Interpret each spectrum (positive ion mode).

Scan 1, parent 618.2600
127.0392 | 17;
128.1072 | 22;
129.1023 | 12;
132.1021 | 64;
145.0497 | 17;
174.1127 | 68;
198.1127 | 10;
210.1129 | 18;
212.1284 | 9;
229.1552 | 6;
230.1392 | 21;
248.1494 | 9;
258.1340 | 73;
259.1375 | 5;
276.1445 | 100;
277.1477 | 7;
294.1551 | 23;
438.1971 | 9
Ion C24H44NO17+, likely [M+H]+ of C24H43NO17; structure open. Retention 0.6 min.
Peak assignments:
438.1971: C18H32NO11+
294.1551: C12H24NO7+
276.1445: C12H22NO6+
258.1340: C12H20NO5+
248.1494: C11H22NO5+
230.1392: C11H20NO4+
212.1284: C11H18NO3+
210.1129: C11H16NO3+
198.1127: C10H16NO3+
174.1127: C8H16NO3+
145.0497: C6H9O4+
132.1021: C6H14NO2+
128.1072: C7H14NO+
127.0392: C6H7O3+

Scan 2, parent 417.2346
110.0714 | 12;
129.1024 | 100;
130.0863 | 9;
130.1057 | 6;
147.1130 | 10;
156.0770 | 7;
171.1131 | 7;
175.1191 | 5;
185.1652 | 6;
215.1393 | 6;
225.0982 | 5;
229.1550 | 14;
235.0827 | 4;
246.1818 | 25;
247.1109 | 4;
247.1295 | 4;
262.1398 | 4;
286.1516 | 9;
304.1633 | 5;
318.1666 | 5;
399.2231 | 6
Ion C18H33N4O7+, likely [M+H]+ of C18H32N4O7; structure open. Retention 0.7 min.
Peak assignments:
399.2231: C18H31N4O6+
318.1666: C13H24N3O6+
262.1398: C10H20N3O5+
247.1295: C10H19N2O5+
246.1818: C11H24N3O3+
229.1550: C11H21N2O3+
225.0982: C9H13N4O3+
215.1393: C10H19N2O3+
185.1652: C10H21N2O+
175.1191: C6H15N4O2+
171.1131: C8H15N2O2+
156.0770: C6H10N3O2+
147.1130: C6H15N2O2+
130.0863: C6H12NO2+
110.0714: C5H8N3+

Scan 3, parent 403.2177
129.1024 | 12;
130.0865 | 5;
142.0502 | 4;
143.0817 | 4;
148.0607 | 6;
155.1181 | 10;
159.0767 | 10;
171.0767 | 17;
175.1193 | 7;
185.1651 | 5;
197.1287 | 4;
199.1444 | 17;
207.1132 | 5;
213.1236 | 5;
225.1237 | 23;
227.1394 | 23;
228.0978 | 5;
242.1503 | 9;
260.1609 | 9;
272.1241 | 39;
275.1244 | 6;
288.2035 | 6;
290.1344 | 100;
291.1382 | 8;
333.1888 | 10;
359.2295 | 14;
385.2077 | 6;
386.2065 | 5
Ion C17H31N4O7+, likely [M+H]+ of C17H30N4O7; structure open. Retention 0.6 min.
Peak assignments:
385.2077: C17H29N4O6+
359.2295: C16H31N4O5+
290.1344: C11H20N3O6+
275.1244: C11H19N2O6+
272.1241: C11H18N3O5+
260.1609: C11H22N3O4+
242.1503: C11H20N3O3+
228.0978: C9H14N3O4+
227.1394: C11H19N2O3+
225.1237: C11H17N2O3+
213.1236: C10H17N2O3+
207.1132: C11H15N2O2+
199.1444: C10H19N2O2+
197.1287: C10H17N2O2+
185.1651: C10H21N2O+
175.1193: C6H15N4O2+
171.0767: C7H11N2O3+
159.0767: C6H11N2O3+
155.1181: C8H15N2O+
148.0607: C5H10NO4+
143.0817: C6H11N2O2+
142.0502: C6H8NO3+
130.0865: C6H12NO2+

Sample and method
Organism or sample type: Bacillus sp. BK100
Mass spectrometer: Q Exactive
Method: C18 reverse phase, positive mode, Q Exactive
Strain: Bacillus sp. BK100
Extract: methanol-water (1:1)
Material: culture supernatant
Medium: R2A
Title: Populus trees 153 microbial isolates
MassIVE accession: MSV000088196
